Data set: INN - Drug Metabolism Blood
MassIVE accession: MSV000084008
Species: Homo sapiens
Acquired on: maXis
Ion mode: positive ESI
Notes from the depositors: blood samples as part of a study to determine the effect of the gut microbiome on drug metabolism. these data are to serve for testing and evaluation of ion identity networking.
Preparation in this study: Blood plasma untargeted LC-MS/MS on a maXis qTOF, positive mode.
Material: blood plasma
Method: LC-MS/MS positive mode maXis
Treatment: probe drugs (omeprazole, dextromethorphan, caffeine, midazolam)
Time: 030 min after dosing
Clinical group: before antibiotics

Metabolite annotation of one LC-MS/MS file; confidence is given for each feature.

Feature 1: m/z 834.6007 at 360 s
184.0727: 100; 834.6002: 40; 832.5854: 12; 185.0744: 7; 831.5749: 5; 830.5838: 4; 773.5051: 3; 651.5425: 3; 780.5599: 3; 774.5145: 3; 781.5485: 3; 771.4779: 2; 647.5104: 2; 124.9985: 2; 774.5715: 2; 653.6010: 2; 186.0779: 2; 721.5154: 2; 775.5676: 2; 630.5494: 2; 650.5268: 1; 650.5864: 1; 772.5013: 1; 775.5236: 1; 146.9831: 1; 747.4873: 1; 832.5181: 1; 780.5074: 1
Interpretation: Ion formula C46H86NNaO8P+; adduct and structure open. Another ion of the same compound would help confirm this. (p = 0.94)

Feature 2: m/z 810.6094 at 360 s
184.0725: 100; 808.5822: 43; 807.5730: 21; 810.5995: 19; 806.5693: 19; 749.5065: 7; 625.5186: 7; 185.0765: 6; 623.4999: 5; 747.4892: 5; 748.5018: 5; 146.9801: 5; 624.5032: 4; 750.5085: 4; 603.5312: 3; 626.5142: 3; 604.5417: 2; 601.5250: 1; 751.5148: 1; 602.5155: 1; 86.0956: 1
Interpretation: Likely formula C46H84NO8P ([M+H]+, ion C46H85NO8P+). Likely class: Glycerophospholipids. (p = 0.91).
Peak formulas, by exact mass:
  623.4999 C34H72O7P+
  624.5032 C33H71NO7P+
  810.5995 precursor

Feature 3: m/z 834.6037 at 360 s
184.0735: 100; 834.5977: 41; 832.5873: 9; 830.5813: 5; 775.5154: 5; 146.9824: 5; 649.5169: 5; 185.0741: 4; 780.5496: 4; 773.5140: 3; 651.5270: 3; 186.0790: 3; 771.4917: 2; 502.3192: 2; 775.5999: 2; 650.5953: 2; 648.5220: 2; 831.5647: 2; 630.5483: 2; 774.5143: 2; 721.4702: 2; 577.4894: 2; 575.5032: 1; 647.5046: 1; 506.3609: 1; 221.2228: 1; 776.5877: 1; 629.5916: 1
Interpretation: Ion formula C46H86NNaO8P+; adduct and structure open. Another ion of the same compound would help confirm this. (p = 0.94)

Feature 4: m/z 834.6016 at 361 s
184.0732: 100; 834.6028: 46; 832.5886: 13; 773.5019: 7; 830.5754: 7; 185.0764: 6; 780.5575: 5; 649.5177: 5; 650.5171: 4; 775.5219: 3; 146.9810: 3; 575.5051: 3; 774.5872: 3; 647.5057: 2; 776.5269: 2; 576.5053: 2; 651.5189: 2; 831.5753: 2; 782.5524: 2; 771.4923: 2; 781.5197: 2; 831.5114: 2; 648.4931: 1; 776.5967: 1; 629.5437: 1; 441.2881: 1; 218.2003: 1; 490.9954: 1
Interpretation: Ion formula C46H86NNaO8P+; adduct and structure open. Another ion of the same compound would help confirm this. (p = 0.97)

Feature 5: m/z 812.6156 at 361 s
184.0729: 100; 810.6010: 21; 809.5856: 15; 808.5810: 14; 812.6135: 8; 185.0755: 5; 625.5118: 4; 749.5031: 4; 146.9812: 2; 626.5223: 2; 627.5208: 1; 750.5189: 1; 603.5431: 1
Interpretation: Likely formula C46H86NO8P ([M+H]+, ion C46H87NO8P+). (p = 0.98).
Peak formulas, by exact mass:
  625.5118 C34H74O7P+
  812.6135 precursor

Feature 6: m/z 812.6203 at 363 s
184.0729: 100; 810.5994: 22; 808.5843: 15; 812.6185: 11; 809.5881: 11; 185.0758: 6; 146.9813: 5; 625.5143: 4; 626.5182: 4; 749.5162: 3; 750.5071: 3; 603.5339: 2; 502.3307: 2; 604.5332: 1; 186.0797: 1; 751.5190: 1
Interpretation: Likely formula C46H86NO8P ([M+H]+, ion C46H87NO8P+). (p = 0.97)

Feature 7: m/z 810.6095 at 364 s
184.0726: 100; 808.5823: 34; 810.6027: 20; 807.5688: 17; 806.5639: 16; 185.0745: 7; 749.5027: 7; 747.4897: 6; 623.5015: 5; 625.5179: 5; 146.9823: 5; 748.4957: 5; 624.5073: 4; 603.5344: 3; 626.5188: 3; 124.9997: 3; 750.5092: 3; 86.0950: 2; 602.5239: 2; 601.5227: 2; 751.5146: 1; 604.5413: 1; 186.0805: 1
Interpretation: Likely formula C46H84NO8P ([M+H]+, ion C46H85NO8P+). (p = 0.91).
Peak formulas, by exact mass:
  146.9823 C4H4O4P+
  623.5015 C34H72O7P+
  624.5073 C37H71NO4P+
  810.6027 precursor

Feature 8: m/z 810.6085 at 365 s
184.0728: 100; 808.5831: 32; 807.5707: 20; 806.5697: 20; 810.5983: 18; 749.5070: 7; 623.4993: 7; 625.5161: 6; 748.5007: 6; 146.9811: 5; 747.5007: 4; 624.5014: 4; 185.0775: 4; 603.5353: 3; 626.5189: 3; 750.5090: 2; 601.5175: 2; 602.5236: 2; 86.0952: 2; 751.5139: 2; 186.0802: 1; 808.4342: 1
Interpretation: Likely formula C46H84NO8P ([M+H]+, ion C46H85NO8P+). (p = 0.91).
Peak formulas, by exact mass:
  623.4993 C34H72O7P+
  810.5983 precursor

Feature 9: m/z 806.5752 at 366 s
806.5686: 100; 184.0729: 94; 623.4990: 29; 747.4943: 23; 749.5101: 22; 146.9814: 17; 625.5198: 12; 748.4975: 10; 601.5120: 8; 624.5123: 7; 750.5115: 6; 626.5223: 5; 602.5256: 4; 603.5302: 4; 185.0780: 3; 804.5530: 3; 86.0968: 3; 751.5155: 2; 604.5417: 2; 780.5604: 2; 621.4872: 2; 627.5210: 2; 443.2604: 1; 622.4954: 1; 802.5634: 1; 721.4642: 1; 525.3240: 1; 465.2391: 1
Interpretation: Likely formula C46H80NO8P ([M+H]+, ion C46H81NO8P+). (p = 0.93).
Peak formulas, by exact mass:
  747.4943 C43H72O8P+
  749.5101 C43H74O8P+
  806.5686 precursor

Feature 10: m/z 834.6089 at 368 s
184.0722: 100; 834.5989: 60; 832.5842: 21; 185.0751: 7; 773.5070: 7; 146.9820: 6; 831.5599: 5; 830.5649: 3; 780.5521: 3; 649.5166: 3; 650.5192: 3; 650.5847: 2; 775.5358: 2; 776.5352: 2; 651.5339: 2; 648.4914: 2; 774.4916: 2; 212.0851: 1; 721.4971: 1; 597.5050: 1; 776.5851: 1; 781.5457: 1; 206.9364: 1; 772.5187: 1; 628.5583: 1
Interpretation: [M+H]+ of PC 40:6, C48H84NO8P. (p = 0.94)

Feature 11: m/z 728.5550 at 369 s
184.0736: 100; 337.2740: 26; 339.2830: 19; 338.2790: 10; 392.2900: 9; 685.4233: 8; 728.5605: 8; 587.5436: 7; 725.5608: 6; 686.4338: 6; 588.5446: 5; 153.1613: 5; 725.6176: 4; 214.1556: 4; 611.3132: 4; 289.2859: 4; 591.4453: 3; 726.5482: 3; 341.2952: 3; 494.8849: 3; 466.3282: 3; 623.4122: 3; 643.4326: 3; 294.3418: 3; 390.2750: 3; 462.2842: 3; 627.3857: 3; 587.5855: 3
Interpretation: Ion formula C41H79NO7P+; adduct and structure open. (p = 0.94).
Peak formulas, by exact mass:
  337.2740 C21H37O3+
  392.2900 C20H43NO4P+
  587.5436 C39H71O3+
  588.5446 C35H75NO3P+
  728.5605 precursor

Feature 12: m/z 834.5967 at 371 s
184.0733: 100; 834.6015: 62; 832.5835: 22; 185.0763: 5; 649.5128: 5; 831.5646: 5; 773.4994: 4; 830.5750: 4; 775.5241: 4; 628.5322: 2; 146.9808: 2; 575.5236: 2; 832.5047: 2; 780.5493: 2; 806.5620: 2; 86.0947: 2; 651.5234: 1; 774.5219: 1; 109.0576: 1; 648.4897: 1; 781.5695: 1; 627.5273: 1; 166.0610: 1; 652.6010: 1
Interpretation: Ion formula C46H86NNaO8P+; adduct and structure open. Likely class: Glycerophospholipids. Another ion of the same compound would help confirm this. (p = 0.97)

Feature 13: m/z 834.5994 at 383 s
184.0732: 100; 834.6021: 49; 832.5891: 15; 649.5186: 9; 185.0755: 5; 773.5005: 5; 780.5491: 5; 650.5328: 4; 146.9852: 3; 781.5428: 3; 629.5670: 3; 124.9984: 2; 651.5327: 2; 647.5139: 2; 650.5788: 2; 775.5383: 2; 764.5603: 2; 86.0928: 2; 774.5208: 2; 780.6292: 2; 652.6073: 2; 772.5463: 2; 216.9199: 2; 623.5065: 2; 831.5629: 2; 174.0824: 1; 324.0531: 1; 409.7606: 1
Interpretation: [M+H]+ of PC 40:6, C48H84NO8P. (p = 0.93).
Peak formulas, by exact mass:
  780.5491 C44H79NO8P+
  834.6021 precursor

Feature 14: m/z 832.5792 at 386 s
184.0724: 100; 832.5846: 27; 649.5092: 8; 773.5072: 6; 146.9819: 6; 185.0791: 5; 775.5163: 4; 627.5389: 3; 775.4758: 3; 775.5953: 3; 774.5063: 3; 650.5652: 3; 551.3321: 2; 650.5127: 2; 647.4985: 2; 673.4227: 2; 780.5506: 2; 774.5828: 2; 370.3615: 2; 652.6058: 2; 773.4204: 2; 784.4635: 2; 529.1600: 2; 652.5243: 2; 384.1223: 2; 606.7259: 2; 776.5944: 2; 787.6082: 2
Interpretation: Likely formula C48H82NO8P ([M+H]+, ion C48H83NO8P+). (p = 0.90).
Peak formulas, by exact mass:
  185.0791 C9H13O4+
  773.5072 C45H74O8P+
  832.5846 precursor

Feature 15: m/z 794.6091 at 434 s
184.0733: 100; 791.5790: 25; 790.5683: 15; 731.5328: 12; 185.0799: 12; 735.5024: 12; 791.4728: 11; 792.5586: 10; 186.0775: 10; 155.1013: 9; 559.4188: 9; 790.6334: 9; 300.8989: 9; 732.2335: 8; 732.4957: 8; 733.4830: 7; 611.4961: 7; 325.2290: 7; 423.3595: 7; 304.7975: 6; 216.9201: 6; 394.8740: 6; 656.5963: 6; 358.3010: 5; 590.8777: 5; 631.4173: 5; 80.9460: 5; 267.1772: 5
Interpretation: Level 3: PC O-38:5 | C46H84NO7P | [M+H]+.
Peak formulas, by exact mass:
  185.0799 C9H13O4+
  559.4188 C31H60O6P+
  611.4961 C33H72O7P+
  731.5328 C44H76O6P+

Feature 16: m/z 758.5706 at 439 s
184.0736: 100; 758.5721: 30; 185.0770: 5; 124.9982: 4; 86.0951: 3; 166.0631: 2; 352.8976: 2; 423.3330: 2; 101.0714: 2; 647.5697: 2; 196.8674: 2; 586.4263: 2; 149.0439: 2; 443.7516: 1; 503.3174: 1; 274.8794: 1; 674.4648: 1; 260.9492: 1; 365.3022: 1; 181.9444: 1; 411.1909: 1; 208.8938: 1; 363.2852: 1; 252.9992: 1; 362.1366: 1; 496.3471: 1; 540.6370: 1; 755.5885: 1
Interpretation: [M+H]+ of PC 34:2, C42H80NO8P (rule-based lipid annotation). Sum composition; the individual chains are not resolved.
Peak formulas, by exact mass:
  124.9982 C2H6O4P+
  758.5721 precursor

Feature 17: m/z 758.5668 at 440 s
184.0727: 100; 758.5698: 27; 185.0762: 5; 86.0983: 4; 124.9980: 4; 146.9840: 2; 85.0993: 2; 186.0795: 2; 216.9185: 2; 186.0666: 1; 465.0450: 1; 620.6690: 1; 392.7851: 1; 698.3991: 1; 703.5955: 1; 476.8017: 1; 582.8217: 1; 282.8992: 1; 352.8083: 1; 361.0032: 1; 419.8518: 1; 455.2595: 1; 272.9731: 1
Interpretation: Level 3: PC 34:2 | C42H80NO8P | [M+H]+.
Peak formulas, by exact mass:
  86.0983 C5H12N+
  758.5698 precursor

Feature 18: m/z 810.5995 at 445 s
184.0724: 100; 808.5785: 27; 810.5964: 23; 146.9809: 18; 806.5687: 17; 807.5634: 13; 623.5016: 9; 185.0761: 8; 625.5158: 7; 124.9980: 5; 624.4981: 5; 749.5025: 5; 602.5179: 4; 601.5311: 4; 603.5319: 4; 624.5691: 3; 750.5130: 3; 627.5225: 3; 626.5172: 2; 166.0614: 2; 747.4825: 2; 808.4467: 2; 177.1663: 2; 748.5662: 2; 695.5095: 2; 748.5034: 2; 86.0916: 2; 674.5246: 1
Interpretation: Likely formula C46H84NO8P ([M+H]+, ion C46H85NO8P+). (p = 0.90).
Peak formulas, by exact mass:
  124.9980 C2H6O4P+
  602.5179 C38H68NO4+
  623.5016 C34H72O7P+
  624.4981 C33H71NO7P+
  810.5964 precursor

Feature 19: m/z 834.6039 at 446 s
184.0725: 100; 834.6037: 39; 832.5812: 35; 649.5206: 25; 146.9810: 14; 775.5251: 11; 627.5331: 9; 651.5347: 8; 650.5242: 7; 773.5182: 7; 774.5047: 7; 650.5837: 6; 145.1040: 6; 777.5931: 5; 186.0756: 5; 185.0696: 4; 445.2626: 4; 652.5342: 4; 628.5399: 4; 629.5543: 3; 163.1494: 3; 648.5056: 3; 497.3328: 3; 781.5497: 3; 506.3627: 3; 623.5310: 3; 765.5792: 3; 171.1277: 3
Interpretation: [M+H]+ of PC 40:6, C48H84NO8P. (p = 0.92).
Peak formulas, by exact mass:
  775.5251 C45H76O8P+
  834.6037 precursor

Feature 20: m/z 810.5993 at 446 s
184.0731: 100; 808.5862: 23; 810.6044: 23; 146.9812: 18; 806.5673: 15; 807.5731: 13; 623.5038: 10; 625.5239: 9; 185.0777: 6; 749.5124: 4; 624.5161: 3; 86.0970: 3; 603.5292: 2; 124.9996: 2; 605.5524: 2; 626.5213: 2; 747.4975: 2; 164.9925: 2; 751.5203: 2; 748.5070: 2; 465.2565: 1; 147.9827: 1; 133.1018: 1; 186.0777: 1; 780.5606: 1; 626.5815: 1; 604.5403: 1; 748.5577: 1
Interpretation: Likely formula C46H84NO8P ([M+H]+, ion C46H85NO8P+). (p = 0.91).
Peak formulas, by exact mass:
  623.5038 C34H72O7P+
  810.6044 precursor
